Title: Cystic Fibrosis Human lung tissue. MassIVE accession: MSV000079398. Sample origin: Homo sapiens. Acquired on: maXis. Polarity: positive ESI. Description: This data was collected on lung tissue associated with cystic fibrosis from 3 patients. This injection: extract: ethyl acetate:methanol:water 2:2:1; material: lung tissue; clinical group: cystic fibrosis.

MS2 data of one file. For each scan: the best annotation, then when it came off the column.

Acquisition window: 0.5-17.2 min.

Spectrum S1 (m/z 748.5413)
{"msms": [[133.0851,7,"C6H13O3+"],[141.1655,6,"C10H21+"],[177.1138,5,"C8H17O4+"],[518.3240,4],[731.5167,16,"C36H75O14+ (loss of NH3)"],[732.5148,10,"C35H74NO14+ (loss of CH4)"],[748.5423,100,"precursor"]]}
ID: Composition C36H78NO14+; not identified further. Class: Organooxygen compounds. Estimated probability 0.98. RT = 7.9 min

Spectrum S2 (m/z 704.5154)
{"msms": [[117.0945,3],[133.0856,7,"C6H13O3+"],[177.1123,8,"C8H17O4+"],[441.2617,3],[687.4904,18,"C34H71O13+ (loss of NH3)"],[688.4858,12,"C33H70NO13+ (loss of CH4)"],[704.5148,100,"precursor"]]}
ID: Composition C34H74NO13+; not identified further. Class: Organooxygen compounds. Estimated probability 0.98. RT = 7.9 min

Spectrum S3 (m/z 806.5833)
{"msms": [[117.0924,6,"C6H13O2+"],[133.0847,19,"C6H13O3+"],[134.0891,4],[177.1098,15],[789.5580,8,"C39H81O15+ (loss of NH3)"],[790.5594,5,"C38H80NO15+ (loss of CH4)"],[806.5844,100,"precursor"]]}
ID: Composition C39H84NO15+; not identified further. Class: Organooxygen compounds. Estimated probability 0.96. RT = 8.3 min

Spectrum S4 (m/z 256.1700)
{"msms": [[152.0626,16],[165.0701,17],[166.0763,9],[167.0862,100,"C13H11+ (loss of C4H11NO)"],[168.0889,15]]}
ID: Composition C17H22NO+; not identified further. Class: Benzene and substituted derivatives. Estimated probability 1.00. RT = 5.0 min

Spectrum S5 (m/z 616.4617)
{"msms": [[133.0843,19],[177.1125,9,"C8H17O4+"],[221.1365,5,"C10H21O5+"],[229.2259,7],[273.2427,6,"C16H33O3+"],[339.2813,7],[441.2721,5],[459.2773,5,"C20H43O11+ (loss of C10H23N)"],[555.3987,5],[557.1637,7],[599.4353,25,"C30H63O11+ (loss of NH3)"],[600.4348,11,"C29H62NO11+ (loss of CH4)"],[601.4285,6],[616.4615,100,"precursor"]]}
ID: Composition C30H66NO11+; not identified further. Class: Organooxygen compounds. Estimated probability 0.99. RT = 7.9 min

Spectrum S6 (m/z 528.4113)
{"msms": [[133.0864,9,"C6H13O3+"],[177.1135,26,"C8H17O4+"],[185.1908,8,"C12H25O+"],[229.2156,8,"C14H29O2+"],[273.2456,19],[317.2672,5],[371.2301,8,"C16H35O9+ (loss of C10H23N)"],[511.3840,74,"C26H55O9+ (loss of NH3)"],[512.3882,22],[528.4106,100,"precursor"]]}
ID: Composition C26H58NO9+; not identified further. Class: Organooxygen compounds. Estimated probability 1.00. RT = 7.9 min

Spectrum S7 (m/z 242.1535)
{"msms": [[152.0621,21],[165.0699,19,"C13H9+ (loss of C3H11NO)"],[166.0762,7],[167.0860,100,"C13H11+ (loss of C3H9NO)"],[168.0893,13]]}
ID: Composition C16H20NO+; not identified further. Class: Benzene and substituted derivatives. Estimated probability 1.00. RT = 4.9 min

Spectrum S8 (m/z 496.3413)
{"msms": [[104.1076,16,"C5H14NO+"],[125.0003,9,"C2H6O4P+"],[184.0742,86],[185.0763,5],[313.2737,4,"C19H37O3+ (loss of C5H14NO4P)"],[478.3271,4,"C24H49NO6P+ (loss of H2O)"],[496.3407,100,"precursor"]]}
ID: LPC 16:0, C24H50NO7P, [M+H]+; lysophosphatidylcholine by its class-specific fragments. Branching and the place of the chain on the backbone are not determined. RT = 7.9 min
